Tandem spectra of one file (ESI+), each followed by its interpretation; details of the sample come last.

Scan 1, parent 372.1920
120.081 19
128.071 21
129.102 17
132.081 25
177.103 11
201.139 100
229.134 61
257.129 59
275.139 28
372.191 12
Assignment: C20H26N3O4+; most likely C20H25N3O4 as [M+H]+. No structure assigned. Class: Carboxylic acids and derivatives. Estimated probability 0.95. It comes off at 2.9 min.
Peak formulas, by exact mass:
- m/z 128.071 C6H10NO2+
- m/z 132.081 C9H10N+
- m/z 177.103 C10H13N2O+ (C10H13NO3 lost)
- m/z 201.139 C13H17N2+ (C7H9NO4 lost)
- m/z 229.134 C14H17N2O+ (C6H9NO3 lost)
- m/z 257.129 C15H17N2O2+ (C5H9NO2 lost)
- m/z 275.139 C15H19N2O3+ (C5H7NO lost)
- m/z 372.191 C20H26N3O4+ (precursor)

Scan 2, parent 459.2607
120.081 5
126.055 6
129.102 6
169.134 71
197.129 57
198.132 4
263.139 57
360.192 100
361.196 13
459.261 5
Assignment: C24H35N4O5+; most likely C24H34N4O5 as [M+H]+. No structure assigned. Estimated probability 0.98. It comes off at 2.9 min.
Peak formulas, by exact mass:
- m/z 126.055 C6H8NO2+
- m/z 169.134 C9H17N2O+
- m/z 197.129 C10H17N2O2+
- m/z 263.139 C14H19N2O3+ (C10H16N2O2 lost)
- m/z 360.192 C19H26N3O4+ (C5H9NO lost)
- m/z 459.261 C24H35N4O5+ (precursor)
Chance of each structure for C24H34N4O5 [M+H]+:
- CC(C)C(N)C(=O)N1CCCC1C(=O)N1CCCC1C(=O)NC(Cc1ccccc1)C(=O)O (in silico), p=0.23
- other, p=0.77

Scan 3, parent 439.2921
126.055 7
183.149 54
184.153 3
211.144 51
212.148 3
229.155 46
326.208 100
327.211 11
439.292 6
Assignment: C22H39N4O5+; most likely C22H38N4O5 as [M+H]+. No structure assigned. Estimated probability 1.00. It comes off at 2.9 min.
Peak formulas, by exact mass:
- m/z 126.055 C6H8NO2+
- m/z 183.149 C10H19N2O+
- m/z 211.144 C11H19N2O2+
- m/z 229.155 C11H21N2O3+
- m/z 326.208 C16H28N3O4+ (C6H11NO lost)
- m/z 439.292 C22H39N4O5+ (precursor)
Chance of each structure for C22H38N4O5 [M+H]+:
- CC(C)CC(N)C(=O)N1CCCC1C(=O)N1CCCC1C(=O)NC(CC(C)C)C(=O)O, p=0.09
- CCC(C)C(N)C(=O)N1CCCC1C(=O)N1CCCC1C(=O)NC(CC(C)C)C(=O)O (in silico), p=0.07
- CCC(C)C(NC(=O)C1CCCN1C(=O)C1CCCN1C(=O)C(N)CC(C)C)C(=O)O (in silico), p=0.04
- CCC(C)C(N)C(=O)N1CCCC1C(=O)N1CCCC1C(=O)NC(C(=O)O)C(C)CC (in silico), p=0.04
- other, p=0.76

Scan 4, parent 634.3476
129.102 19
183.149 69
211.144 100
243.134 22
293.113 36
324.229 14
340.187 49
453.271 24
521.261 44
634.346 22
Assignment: C31H48N5O9+; most likely C31H47N5O9 as [M+H]+. No structure assigned. Estimated probability 0.94. It comes off at 2.9 min.
Peak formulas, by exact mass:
- m/z 183.149 C10H19N2O+
- m/z 211.144 C11H19N2O2+
- m/z 243.134 C11H19N2O4+
- m/z 293.113 C14H17N2O5+
- m/z 324.229 C17H30N3O3+
- m/z 340.187 C16H26N3O5+
- m/z 453.271 C22H37N4O6+ (C9H11NO3 lost)
- m/z 521.261 C25H37N4O8+ (C6H11NO lost)
- m/z 634.346 C31H48N5O9+ (precursor)

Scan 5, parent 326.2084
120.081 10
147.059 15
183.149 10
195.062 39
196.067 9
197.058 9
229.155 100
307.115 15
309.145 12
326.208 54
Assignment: C16H28N3O4+; most likely C16H27N3O4 as [M+H]+. No structure assigned. Estimated probability 1.00. It comes off at 2.9 min.
Peak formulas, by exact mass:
- m/z 183.149 C10H19N2O+ (C6H9NO3 lost)
- m/z 229.155 C11H21N2O3+ (C5H7NO lost)
- m/z 326.208 C16H28N3O4+ (precursor)

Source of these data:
Sample origin: Pseudomonas sp. OV529
Instrument: Q Exactive
Study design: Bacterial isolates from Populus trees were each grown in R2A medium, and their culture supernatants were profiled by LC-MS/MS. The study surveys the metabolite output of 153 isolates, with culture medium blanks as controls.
Run details: extract: methanol-water (1:1); strain: Pseudomonas sp. OV529; method: C18 reverse phase, positive mode, Q Exactive; material: culture supernatant; medium: R2A
Project: Populus trees 153 microbial isolates
